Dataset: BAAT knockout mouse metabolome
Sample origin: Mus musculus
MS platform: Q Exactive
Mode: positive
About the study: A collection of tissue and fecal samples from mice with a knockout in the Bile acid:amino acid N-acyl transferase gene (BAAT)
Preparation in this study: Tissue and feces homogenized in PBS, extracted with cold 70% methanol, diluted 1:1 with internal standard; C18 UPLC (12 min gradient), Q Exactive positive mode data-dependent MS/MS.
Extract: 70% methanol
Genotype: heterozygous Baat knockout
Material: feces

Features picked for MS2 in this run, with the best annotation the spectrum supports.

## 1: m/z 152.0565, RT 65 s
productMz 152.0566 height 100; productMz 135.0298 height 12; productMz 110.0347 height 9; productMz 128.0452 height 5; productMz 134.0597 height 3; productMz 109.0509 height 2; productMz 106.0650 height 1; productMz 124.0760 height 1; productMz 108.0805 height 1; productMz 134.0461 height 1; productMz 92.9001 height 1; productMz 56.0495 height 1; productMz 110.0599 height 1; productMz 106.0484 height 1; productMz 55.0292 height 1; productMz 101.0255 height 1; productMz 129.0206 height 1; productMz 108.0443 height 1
The ion is C5H6N5O+. Class: Imidazopyrimidines.
Assigned peaks: 152.0566: precursor | 135.0298: C5H3N4O+ | 134.0461: C5H4N5+ | 110.0347: C4H4N3O+ | 109.0509: C4H5N4+ | 56.0495: C3H6N+ | 55.0292: C2H3N2+

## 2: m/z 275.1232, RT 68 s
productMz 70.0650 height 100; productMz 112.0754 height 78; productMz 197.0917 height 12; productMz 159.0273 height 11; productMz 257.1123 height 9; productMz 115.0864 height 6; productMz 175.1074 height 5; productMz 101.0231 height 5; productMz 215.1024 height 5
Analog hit: 2,5-Bis(acetylamino)pentanoic acid | CC(=O)NCCCC(NC(C)=O)C(=O)O | [M+H]+ | delta +58.0055 | +C2H2O2. That gives C11H18N2O6 ([M+H]+). Treat the relationship as a lead only.
Assigned peaks: 257.1123: C11H17N2O5+ | 215.1024: C9H15N2O4+ | 197.0917: C9H13N2O3+ | 175.1074: C7H15N2O3+ | 115.0864: C5H11N2O+ | 112.0754: C6H10NO+ | 70.0650: C4H8N+

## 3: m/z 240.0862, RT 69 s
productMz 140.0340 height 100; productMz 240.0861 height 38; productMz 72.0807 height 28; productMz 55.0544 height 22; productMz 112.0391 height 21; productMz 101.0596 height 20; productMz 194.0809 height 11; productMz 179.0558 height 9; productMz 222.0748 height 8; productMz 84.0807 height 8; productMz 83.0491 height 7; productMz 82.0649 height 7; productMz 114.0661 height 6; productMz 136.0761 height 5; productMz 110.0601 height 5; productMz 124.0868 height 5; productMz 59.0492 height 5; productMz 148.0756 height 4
The ion is C11H14NO5+.
Assigned peaks: 240.0861: precursor | 222.0748: C11H12NO4+ | 194.0809: C10H12NO3+ | 148.0756: C9H10NO+ | 140.0340: C6H6NO3+ | 136.0761: C8H10NO+ | 112.0391: C5H6NO2+ | 110.0601: C6H8NO+ | 101.0596: C5H9O2+ | 84.0807: C5H10N+ | 83.0491: C5H7O+ | 82.0649: C5H8N+ | 72.0807: C4H10N+ | 59.0492: C3H7O+ | 55.0544: C4H7+

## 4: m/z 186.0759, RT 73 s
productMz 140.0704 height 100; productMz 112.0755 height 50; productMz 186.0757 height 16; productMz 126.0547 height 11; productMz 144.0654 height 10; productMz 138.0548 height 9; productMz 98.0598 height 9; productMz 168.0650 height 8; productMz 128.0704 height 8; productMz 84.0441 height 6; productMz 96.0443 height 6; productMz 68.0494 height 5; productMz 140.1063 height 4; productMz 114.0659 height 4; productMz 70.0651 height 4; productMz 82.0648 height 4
The ion is C8H12NO4+.
Assigned peaks: 186.0757: precursor | 168.0650: C8H10NO3+ | 144.0654: C6H10NO3+ | 140.0704: C7H10NO2+ | 138.0548: C7H8NO2+ | 128.0704: C6H10NO2+ | 126.0547: C6H8NO2+ | 112.0755: C6H10NO+ | 98.0598: C5H8NO+ | 96.0443: C5H6NO+ | 84.0441: C4H6NO+ | 82.0648: C5H8N+ | 70.0651: C4H8N+ | 68.0494: C4H6N+

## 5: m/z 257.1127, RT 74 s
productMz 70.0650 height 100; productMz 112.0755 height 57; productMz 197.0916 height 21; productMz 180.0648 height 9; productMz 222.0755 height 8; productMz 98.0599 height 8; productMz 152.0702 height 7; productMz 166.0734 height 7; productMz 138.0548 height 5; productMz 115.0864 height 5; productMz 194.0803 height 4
The ion is C11H17N2O5+. Class: Carboxylic acids and derivatives.
Assigned peaks: 222.0755: C11H12NO4+ | 197.0916: C9H13N2O3+ | 194.0803: C10H12NO3+ | 180.0648: C9H10NO3+ | 152.0702: C8H10NO2+ | 138.0548: C7H8NO2+ | 115.0864: C5H11N2O+ | 112.0755: C6H10NO+ | 98.0599: C5H8NO+ | 70.0650: C4H8N+

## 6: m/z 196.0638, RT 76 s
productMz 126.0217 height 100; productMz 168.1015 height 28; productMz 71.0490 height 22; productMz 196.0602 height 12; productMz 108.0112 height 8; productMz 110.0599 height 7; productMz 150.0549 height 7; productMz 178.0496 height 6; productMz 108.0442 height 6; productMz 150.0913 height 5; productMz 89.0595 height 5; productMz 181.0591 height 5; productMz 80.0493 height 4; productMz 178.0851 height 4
Likely formula C6H13NO4S ([M+H]+, ion C6H14NO4S+).
Possible structures for C6H13NO4S [M+H]+ (probability): 2-(butanoylamino)ethanesulfonic acid, CCCC(=O)NCCS(=O)(=O)O (in silico): 21% | other: 79%
Assigned peaks: 126.0217: C2H8NO3S+ | 110.0599: C6H8NO+ | 108.0442: C6H6NO+ | 108.0112: C2H6NO2S+ | 89.0595: C4H9O2+ | 80.0493: C5H6N+ | 71.0490: C4H7O+

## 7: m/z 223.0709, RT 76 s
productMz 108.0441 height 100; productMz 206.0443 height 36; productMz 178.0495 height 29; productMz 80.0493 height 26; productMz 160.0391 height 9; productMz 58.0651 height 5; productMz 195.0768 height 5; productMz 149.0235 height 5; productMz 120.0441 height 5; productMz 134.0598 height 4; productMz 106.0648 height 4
Tentative composition C10H11N2O4+.
Assigned peaks: 206.0443: C10H8NO4+ | 195.0768: C9H11N2O3+ | 178.0495: C9H8NO3+ | 160.0391: C9H6NO2+ | 149.0235: C8H5O3+ | 134.0598: C8H8NO+ | 120.0441: C7H6NO+ | 108.0441: C6H6NO+ | 106.0648: C7H8N+ | 80.0493: C5H6N+

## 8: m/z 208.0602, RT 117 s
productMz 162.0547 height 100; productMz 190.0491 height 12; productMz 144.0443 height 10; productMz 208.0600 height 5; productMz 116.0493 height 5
Likely formula C10H9NO4 ([M+H]+, ion C10H10NO4+). Class: Indoles and derivatives.
Possible structures for C10H9NO4 [M+H]+ (probability): 2-(7-hydroxy-2-oxo-1,3-dihydroindol-3-yl)acetic acid, O=C(O)CC1C(=O)Nc2c(O)cccc21: 14% | 2-(6-hydroxy-2-oxo-1,3-dihydroindol-3-yl)acetic acid, O=C(O)CC1C(=O)Nc2cc(O)ccc21: 5% | 2-(5-hydroxy-2-oxo-1,3-dihydroindol-3-yl)acetic acid, O=C(O)CC1C(=O)Nc2ccc(O)cc21 (in silico): 3% | other: 78%
Assigned peaks: 208.0600: precursor | 190.0491: C10H8NO3+ | 162.0547: C9H8NO2+ | 144.0443: C9H6NO+ | 116.0493: C8H6N+
